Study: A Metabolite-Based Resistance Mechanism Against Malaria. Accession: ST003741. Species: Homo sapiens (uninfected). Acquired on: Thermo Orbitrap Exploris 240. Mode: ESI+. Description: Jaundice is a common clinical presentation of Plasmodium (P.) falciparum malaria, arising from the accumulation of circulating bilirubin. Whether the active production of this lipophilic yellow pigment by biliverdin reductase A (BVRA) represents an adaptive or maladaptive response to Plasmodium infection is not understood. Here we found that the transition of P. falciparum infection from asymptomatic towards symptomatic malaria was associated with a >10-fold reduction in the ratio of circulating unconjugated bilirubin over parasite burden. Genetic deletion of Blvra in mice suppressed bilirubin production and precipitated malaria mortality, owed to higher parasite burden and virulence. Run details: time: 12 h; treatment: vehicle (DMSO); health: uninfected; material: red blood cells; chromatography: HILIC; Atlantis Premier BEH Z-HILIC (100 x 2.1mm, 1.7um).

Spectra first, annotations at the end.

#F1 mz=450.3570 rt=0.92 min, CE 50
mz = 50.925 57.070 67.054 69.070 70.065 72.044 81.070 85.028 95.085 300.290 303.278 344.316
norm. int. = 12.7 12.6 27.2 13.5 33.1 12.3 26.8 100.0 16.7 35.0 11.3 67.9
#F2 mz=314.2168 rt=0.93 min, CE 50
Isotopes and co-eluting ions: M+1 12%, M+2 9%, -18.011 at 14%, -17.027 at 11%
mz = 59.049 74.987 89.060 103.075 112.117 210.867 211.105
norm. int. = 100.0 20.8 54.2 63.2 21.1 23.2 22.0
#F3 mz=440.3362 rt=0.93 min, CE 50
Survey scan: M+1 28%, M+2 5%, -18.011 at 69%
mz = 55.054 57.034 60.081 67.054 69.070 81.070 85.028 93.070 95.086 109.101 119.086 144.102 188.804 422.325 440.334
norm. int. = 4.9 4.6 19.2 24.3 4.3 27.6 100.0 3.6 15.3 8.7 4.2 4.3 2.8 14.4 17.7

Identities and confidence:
F1 (450.3570): The ion is C27H48NO4+. Class: Fatty Acyls.
Peak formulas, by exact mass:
  57.070 = C4H9+
  67.054 = C5H7+
  69.070 = C5H9+
  70.065 = C4H8N+
  72.044 = C3H6NO+
  81.070 = C6H9+
  85.028 = C4H5O2+
  95.085 = C7H11+
  300.290 = C18H38NO2+ (loss of C9H10O2)
  344.316 = C20H42NO3+ (loss of C7H6O)
F2 (314.2168): The ion is C13H32NO7+. Class: Organooxygen compounds.
Peak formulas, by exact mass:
  59.049 = C3H7O+
  89.060 = C4H9O2+
  103.075 = C5H11O2+
F3 (440.3362): acylcarnitine; CAR 18:2;O; C25H45NO5; [M+H]+. The places of the oxygens and of any double bond are not determined.
Peak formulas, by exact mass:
  55.054 = C4H7+
  57.034 = C3H5O+
  60.081 = C3H10N+
  67.054 = C5H7+
  69.070 = C5H9+
  81.070 = C6H9+
  85.028 = C4H5O2+
  95.086 = C7H11+
  109.101 = C8H13+
  119.086 = C9H11+
  144.102 = C7H14NO2+
  422.325 = C25H44NO4+ (loss of H2O)
  440.334 = C25H46NO5+ (precursor)
